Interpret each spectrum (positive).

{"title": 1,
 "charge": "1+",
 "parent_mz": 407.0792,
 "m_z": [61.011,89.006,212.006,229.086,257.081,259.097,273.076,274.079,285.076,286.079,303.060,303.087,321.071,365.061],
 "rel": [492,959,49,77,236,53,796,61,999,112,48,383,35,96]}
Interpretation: Unassigned. Observed at 4.1 min.

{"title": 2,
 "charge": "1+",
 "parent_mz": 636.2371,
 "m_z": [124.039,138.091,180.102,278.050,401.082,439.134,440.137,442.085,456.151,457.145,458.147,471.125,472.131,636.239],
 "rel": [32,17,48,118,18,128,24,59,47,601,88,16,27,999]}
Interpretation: Unknown. Observed at 3.9 min.

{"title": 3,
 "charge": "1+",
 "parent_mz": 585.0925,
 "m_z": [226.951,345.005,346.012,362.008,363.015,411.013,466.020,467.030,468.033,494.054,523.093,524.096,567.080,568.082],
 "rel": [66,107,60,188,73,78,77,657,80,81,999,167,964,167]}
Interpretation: Not annotated. Observed at 4.2 min.

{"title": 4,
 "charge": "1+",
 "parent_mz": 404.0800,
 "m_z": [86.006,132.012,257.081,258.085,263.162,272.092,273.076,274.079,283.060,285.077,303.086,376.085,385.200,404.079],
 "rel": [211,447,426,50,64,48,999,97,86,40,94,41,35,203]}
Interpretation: Unknown. Observed at 4.3 min.

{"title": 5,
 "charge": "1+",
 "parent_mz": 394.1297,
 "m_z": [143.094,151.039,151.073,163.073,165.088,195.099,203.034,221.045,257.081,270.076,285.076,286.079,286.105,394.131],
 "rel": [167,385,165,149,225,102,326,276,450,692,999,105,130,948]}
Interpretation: No annotation. Observed at 4.0 min.

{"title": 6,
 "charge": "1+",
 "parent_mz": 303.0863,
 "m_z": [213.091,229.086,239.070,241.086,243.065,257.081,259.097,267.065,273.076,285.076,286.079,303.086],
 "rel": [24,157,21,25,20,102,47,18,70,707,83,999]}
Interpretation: The ion is C16H15O6+. Confidence 1.00. Observed at 4.2 min.
Annotated peaks: 229.086 C14H13O3+ loss of C2H2O3; 257.081 C15H13O4+ loss of CH2O2; 259.097 C15H15O4+ loss of CO2; 273.076 C15H13O5+ loss of CH2O; 285.076 C16H13O5+ loss of H2O; 303.086 C16H15O6+ (precursor)

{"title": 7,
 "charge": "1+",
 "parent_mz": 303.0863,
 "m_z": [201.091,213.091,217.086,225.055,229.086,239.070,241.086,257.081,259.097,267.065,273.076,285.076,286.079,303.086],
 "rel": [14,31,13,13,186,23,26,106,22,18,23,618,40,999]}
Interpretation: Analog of (R)Semivioxanthin (COc1cc(O)c2c(O)c3c(cc2c1)CC(C)OC3=O); mass difference +27.9949, +CO. Likely C16H14O6, observed as [M+H]+. Treat the relationship as a lead only. Observed at 4.1 min.
Annotated peaks: 201.091 C13H13O2+; 225.055 C14H9O3+ loss of C2H6O3; 229.086 C14H13O3+ loss of C2H2O3; 239.070 C15H11O3+ loss of CH2O2 + H2O; 257.081 C15H13O4+ loss of CH2O2; 267.065 C16H11O4+ loss of 2 H2O; 285.076 C16H13O5+ loss of H2O; 303.086 C16H15O6+ (precursor)

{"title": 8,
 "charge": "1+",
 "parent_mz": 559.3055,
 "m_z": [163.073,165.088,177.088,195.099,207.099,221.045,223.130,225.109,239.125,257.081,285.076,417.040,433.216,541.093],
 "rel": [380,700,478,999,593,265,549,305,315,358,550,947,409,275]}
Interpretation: No annotation. Observed at 3.9 min.

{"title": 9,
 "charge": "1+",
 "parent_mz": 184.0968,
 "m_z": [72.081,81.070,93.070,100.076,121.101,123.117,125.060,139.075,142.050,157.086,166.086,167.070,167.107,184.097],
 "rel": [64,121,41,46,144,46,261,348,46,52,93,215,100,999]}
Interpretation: Ion C9H14NO3+, likely [M+H]+ of C9H13NO3; structure open. Confidence 0.92. Observed at 4.0 min.
Annotated peaks: 72.081 C4H10N+; 81.070 C6H9+; 93.070 C7H9+ loss of C2H5NO3; 100.076 C5H10NO+ loss of C4H4O2; 125.060 C7H9O2+ loss of C2H5NO; 139.075 C8H11O2+ loss of CH3NO; 142.050 C6H8NO3+ loss of C3H6; 157.086 C8H13O3+ loss of HCN; 166.086 C9H12NO2+ loss of H2O; 167.070 C9H11O3+ loss of NH3; 184.097 C9H14NO3+ (precursor)
Chance of each structure for C9H13NO3 [M+H]+: 3-Aipta, CC(=O)C1=C(O)C(C(C)C)NC1=O: 0.20; something else: 0.80

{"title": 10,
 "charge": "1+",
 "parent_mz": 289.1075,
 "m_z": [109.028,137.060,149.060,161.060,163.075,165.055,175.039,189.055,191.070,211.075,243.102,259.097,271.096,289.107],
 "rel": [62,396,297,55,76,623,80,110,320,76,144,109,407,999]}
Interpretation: Ion C16H17O5+, likely [M+H]+ of C16H16O5; structure open. Confidence 0.94. Observed at 3.9 min.
Annotated peaks: 109.028 C6H5O2+; 137.060 C8H9O2+; 149.060 C9H9O2+; 161.060 C10H9O2+; 163.075 C10H11O2+; 165.055 C9H9O3+; 175.039 C10H7O3+; 189.055 C11H9O3+; 191.070 C11H11O3+ loss of C5H6O2; 211.075 C14H11O2+ loss of C2H6O3; 243.102 C15H15O3+ loss of CH2O2; 259.097 C15H15O4+ loss of CH2O; 271.096 C16H15O4+ loss of H2O; 289.107 C16H17O5+ (precursor)
Chance of each structure for C16H16O5 [M+H]+: Ascomfuran A, COc1cc(O)c2c(c1)COC2c1c(O)cc(C)cc1O: 0.19; 1,11b-Dihydro-11b-hydroxymedicarpin, COc1ccc2c(c1)OC1C2COC2=CC(=O)CCC21O: 0.08; something else: 0.73

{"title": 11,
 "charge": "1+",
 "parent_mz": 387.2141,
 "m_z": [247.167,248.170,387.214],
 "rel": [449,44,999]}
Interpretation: Ion C21H32NaO5+, likely [M+Na]+ of C21H32O5; structure open. Confidence 0.98. Observed at 3.9 min.
Annotated peaks: 247.167 C14H24NaO2+; 387.214 C21H32NaO5+ (precursor)
Chance of each structure for C21H32O5 [M+Na]+: Talarolutin B, CC1CC(=O)C2=C(O1)OC1(C)CCC3C(C)(C)C(O)CC(O)C3(C)C1C2: 0.22; Tricycloalternarene 6a, CC(CCC(O)C(C)(C)O)C1=CCC2(C)OC3=C(CC12)C(=O)CCC3O: 0.11; Tricycloalternarene E, CC(CO)CCCC(C)C1=CCC2(C)OC3=C(CC12O)C(=O)C(O)CC3: 0.11; Tricycloalternarene 6b, CC(CCC(O)C(C)(C)O)C1=CCC2(C)OC3=C(CC12)C(=O)C(O)CC3: 0.08; something else: 0.48

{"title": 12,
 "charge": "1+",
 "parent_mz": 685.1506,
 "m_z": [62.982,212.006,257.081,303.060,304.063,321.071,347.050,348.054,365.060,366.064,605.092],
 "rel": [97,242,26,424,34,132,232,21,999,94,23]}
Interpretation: Unassigned. Observed at 4.1 min.

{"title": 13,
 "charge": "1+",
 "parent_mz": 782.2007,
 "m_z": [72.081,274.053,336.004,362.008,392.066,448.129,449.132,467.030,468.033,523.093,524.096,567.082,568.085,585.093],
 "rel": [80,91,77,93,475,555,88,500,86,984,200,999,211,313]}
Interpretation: Unassigned. Observed at 4.2 min.

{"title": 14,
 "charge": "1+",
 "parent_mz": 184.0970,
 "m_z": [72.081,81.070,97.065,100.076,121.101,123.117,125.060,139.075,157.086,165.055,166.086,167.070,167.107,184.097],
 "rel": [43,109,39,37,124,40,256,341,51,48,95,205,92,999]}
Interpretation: Ion C9H14NO3+, likely [M+H]+ of C9H13NO3; structure open. Confidence 0.92. Observed at 4.2 min.
Annotated peaks: 72.081 C4H10N+; 81.070 C6H9+; 97.065 C6H9O+ loss of C3H5NO2; 100.076 C5H10NO+ loss of C4H4O2; 125.060 C7H9O2+ loss of C2H5NO; 139.075 C8H11O2+ loss of CH3NO; 157.086 C8H13O3+ loss of HCN; 166.086 C9H12NO2+ loss of H2O; 167.070 C9H11O3+ loss of NH3; 184.097 C9H14NO3+ (precursor)
Chance of each structure for C9H13NO3 [M+H]+: 3-Aipta, CC(=O)C1=C(O)C(C(C)C)NC1=O: 0.20; something else: 0.80

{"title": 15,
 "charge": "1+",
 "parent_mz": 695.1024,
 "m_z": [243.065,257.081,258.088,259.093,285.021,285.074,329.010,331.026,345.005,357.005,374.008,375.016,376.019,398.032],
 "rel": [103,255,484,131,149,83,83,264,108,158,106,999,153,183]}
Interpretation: Not annotated. Observed at 4.1 min.

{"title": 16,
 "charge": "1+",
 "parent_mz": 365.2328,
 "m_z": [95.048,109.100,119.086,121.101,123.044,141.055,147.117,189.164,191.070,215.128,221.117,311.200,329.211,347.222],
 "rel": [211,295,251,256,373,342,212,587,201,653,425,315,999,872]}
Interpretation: The ion is C21H33O5+. Confidence 1.00. Observed at 4.0 min.
Annotated peaks: 119.086 C9H11+; 121.101 C9H13+; 123.044 C7H7O2+; 141.055 C7H9O3+; 147.117 C11H15+; 189.164 C14H21+; 191.070 C11H11O3+; 215.128 C11H19O4+; 221.117 C13H17O3+; 311.200 C21H27O2+ loss of 3 H2O; 329.211 C21H29O3+ loss of 2 H2O; 347.222 C21H31O4+ loss of H2O

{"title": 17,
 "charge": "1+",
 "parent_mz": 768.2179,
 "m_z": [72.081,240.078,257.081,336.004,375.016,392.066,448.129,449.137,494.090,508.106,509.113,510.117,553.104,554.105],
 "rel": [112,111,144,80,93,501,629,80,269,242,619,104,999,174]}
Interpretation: Unknown. Observed at 4.1 min.

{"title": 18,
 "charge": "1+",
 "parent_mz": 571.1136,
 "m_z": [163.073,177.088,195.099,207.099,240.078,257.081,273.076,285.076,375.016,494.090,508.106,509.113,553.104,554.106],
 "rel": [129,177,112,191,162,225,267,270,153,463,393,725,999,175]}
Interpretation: No annotation. Observed at 4.3 min.

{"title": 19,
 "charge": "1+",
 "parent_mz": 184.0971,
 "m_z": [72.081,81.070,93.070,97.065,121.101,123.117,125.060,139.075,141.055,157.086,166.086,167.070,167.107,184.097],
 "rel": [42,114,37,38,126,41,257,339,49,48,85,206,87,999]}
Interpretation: Ion C9H14NO3+, likely [M+H]+ of C9H13NO3; structure open. Confidence 0.93. Observed at 4.4 min.
Annotated peaks: 72.081 C4H10N+; 81.070 C6H9+; 93.070 C7H9+ loss of C2H5NO3; 97.065 C6H9O+ loss of C3H5NO2; 125.060 C7H9O2+ loss of C2H5NO; 139.075 C8H11O2+ loss of CH3NO; 141.055 C7H9O3+ loss of C2H5N; 157.086 C8H13O3+ loss of HCN; 166.086 C9H12NO2+ loss of H2O; 167.070 C9H11O3+ loss of NH3; 184.097 C9H14NO3+ (precursor)
Chance of each structure for C9H13NO3 [M+H]+: 3-Aipta, CC(=O)C1=C(O)C(C(C)C)NC1=O: 0.20; something else: 0.80

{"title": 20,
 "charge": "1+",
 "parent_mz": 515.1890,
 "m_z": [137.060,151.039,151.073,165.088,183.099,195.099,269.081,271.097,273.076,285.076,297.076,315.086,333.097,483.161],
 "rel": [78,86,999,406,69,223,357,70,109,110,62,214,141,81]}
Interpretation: No annotation. Observed at 4.1 min.

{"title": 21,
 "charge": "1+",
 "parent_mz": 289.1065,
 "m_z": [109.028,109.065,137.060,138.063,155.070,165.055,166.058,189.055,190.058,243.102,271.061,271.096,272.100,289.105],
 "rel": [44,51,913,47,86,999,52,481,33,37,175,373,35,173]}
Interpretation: Ion C16H17O5+, likely [M+H]+ of C16H16O5; structure open. Confidence 0.86. Observed at 4.1 min.
Annotated peaks: 109.028 C6H5O2+; 109.065 C7H9O+; 137.060 C8H9O2+; 155.070 C8H11O3+; 165.055 C9H9O3+; 189.055 C11H9O3+; 271.096 C16H15O4+ loss of H2O; 289.105 C16H17O5+ (precursor)
Chance of each structure for C16H16O5 [M+H]+: Ascomfuran A, COc1cc(O)c2c(c1)COC2c1c(O)cc(C)cc1O: 0.24; something else: 0.76

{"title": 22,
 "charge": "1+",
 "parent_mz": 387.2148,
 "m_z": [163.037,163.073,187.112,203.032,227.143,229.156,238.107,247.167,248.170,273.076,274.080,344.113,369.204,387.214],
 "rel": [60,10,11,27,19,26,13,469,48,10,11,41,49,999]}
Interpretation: Ion C21H32NaO5+, likely [M+Na]+ of C21H32O5; structure open. Confidence 0.91. Observed at 4.2 min.
Annotated peaks: 163.037 C7H8NaO3+; 203.032 C9H8NaO4+; 227.143 C16H19O+; 229.156 C14H22NaO+; 247.167 C14H24NaO2+; 369.204 C21H30NaO4+ loss of H2O; 387.214 C21H32NaO5+ (precursor)
Chance of each structure for C21H32O5 [M+Na]+: Talarolutin B, CC1CC(=O)C2=C(O1)OC1(C)CCC3C(C)(C)C(O)CC(O)C3(C)C1C2: 0.20; Tricycloalternarene 6a, CC(CCC(O)C(C)(C)O)C1=CCC2(C)OC3=C(CC12)C(=O)CCC3O: 0.11; Tricycloalternarene E, CC(CO)CCCC(C)C1=CCC2(C)OC3=C(CC12O)C(=O)C(O)CC3: 0.11; Tricycloalternarene 6b, CC(CCC(O)C(C)(C)O)C1=CCC2(C)OC3=C(CC12)C(=O)C(O)CC3: 0.08; something else: 0.50

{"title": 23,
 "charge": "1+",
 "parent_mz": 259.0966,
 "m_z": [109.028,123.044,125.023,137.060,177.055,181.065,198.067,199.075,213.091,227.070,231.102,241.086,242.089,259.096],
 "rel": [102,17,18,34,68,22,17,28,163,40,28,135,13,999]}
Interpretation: The ion is C15H15O4+. Confidence 1.00. Observed at 4.2 min.
Annotated peaks: 109.028 C6H5O2+; 123.044 C7H7O2+; 125.023 C6H5O3+; 137.060 C8H9O2+; 177.055 C10H9O3+ loss of C5H6O; 181.065 C13H9O+ loss of C2H6O3; 198.067 C13H10O2+•; 199.075 C13H11O2+ loss of C2H4O2; 213.091 C14H13O2+ loss of CH2O2; 227.070 C14H11O3+ loss of CH4O; 231.102 C14H15O3+ loss of CO; 241.086 C15H13O3+ loss of H2O; 259.096 C15H15O4+ (precursor)

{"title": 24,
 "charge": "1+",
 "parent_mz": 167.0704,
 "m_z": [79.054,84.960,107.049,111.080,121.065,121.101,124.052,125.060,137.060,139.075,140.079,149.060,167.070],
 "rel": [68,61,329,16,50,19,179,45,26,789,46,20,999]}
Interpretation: The ion is C9H11O3+. Confidence 1.00. Observed at 4.3 min.
Annotated peaks: 79.054 C6H7+ loss of C3H4O3; 107.049 C7H7O+ loss of C2H4O2; 121.065 C8H9O+ loss of CH2O2; 124.052 C7H8O2+•; 125.060 C7H9O2+ loss of C2H2O; 139.075 C8H11O2+ loss of CO; 167.070 C9H11O3+ (precursor)

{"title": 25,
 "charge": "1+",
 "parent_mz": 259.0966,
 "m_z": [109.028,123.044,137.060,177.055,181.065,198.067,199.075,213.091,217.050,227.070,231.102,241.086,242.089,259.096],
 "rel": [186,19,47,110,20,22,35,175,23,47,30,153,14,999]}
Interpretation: The ion is C15H15O4+. Confidence 1.00. Observed at 4.0 min.
Annotated peaks: 109.028 C6H5O2+; 123.044 C7H7O2+; 137.060 C8H9O2+; 177.055 C10H9O3+ loss of C5H6O; 181.065 C13H9O+ loss of C2H6O3; 198.067 C13H10O2+•; 199.075 C13H11O2+ loss of C2H4O2; 213.091 C14H13O2+ loss of CH2O2; 217.050 C12H9O4+ loss of C3H6; 227.070 C14H11O3+ loss of CH4O; 231.102 C14H15O3+ loss of CO; 241.086 C15H13O3+ loss of H2O; 259.096 C15H15O4+ (precursor)

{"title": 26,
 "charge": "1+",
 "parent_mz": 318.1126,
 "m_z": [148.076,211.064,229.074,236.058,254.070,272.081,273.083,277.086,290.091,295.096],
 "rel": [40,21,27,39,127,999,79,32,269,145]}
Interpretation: Unassigned. Observed at 3.9 min.

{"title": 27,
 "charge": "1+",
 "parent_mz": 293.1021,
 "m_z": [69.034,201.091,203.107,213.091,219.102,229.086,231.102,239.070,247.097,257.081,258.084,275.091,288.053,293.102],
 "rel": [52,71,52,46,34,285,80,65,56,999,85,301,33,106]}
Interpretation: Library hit: Altenuene; C15H16O6; [M+H]+; COc1cc(O)c2c(c1)C1=CC(O)C(O)CC1(C)OC2=O. Observed at 4.0 min.
Annotated peaks: 201.091 C13H13O2+ loss of C2H4O4; 203.107 C13H15O2+ loss of C2H2O4; 213.091 C14H13O2+ loss of CH4O4; 219.102 C13H15O3+ loss of C2H2O3; 229.086 C14H13O3+ loss of CH2O2 + H2O; 231.102 C14H15O3+ loss of CH2O3; 239.070 C15H11O3+ loss of 3 H2O; 247.097 C14H15O4+ loss of CH2O2; 257.081 C15H13O4+ loss of 2 H2O; 275.091 C15H15O5+ loss of H2O; 293.102 C15H17O6+ (precursor)

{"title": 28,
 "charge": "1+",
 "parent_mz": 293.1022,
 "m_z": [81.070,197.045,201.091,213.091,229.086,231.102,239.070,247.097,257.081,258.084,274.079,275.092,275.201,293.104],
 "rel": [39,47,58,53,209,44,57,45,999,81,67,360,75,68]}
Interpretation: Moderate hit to Altenuene, COc1cc(O)c2c(c1)C1=CC(O)C(O)CC1(C)OC2=O; C15H16O6 as [M+H]+. The formula is firmer than the structure. Observed at 4.3 min.
Annotated peaks: 213.091 C14H13O2+ loss of CH4O4; 229.086 C14H13O3+ loss of CH2O2 + H2O; 231.102 C14H15O3+ loss of CH2O3; 239.070 C15H11O3+ loss of 3 H2O; 247.097 C14H15O4+ loss of CH2O2; 257.081 C15H13O4+ loss of 2 H2O; 275.092 C15H15O5+ loss of H2O; 293.104 C15H17O6+ (precursor)

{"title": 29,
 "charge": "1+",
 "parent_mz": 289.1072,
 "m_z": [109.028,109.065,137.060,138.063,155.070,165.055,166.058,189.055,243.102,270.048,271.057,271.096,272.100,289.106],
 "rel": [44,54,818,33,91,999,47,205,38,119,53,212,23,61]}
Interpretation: Ion C16H17O5+, likely [M+H]+ of C16H16O5; structure open. Confidence 0.86. Observed at 4.3 min.
Annotated peaks: 109.028 C6H5O2+; 109.065 C7H9O+; 137.060 C8H9O2+; 155.070 C8H11O3+; 165.055 C9H9O3+; 189.055 C11H9O3+; 271.096 C16H15O4+ loss of H2O; 289.106 C16H17O5+ (precursor)
Chance of each structure for C16H16O5 [M+H]+: Ascomfuran A, COc1cc(O)c2c(c1)COC2c1c(O)cc(C)cc1O: 0.24; something else: 0.76

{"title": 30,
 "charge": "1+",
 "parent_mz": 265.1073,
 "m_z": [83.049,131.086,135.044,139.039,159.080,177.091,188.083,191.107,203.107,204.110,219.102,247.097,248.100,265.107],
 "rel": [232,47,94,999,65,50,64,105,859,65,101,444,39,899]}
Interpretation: The ion is C14H17O5+. Confidence 1.00. Observed at 4.3 min.
Annotated peaks: 83.049 C5H7O+; 131.086 C10H11+; 135.044 C8H7O2+; 139.039 C7H7O3+; 159.080 C11H11O+; 177.091 C11H13O2+ loss of C3H4O3; 191.107 C12H15O2+ loss of C2H2O3; 203.107 C13H15O2+ loss of CH2O3; 219.102 C13H15O3+ loss of CH2O2; 247.097 C14H15O4+ loss of H2O; 265.107 C14H17O5+ (precursor)

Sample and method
Organism or sample type: Alternaria
Acquired on: Q Exactive
Preparation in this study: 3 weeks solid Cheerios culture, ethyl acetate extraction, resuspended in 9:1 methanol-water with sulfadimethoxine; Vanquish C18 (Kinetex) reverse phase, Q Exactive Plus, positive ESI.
Time: 3 weeks
Extract: ethyl acetate
Material: fungal culture extract
Method: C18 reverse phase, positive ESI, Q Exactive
Title: Chemical and Genetic Fungal Diversity
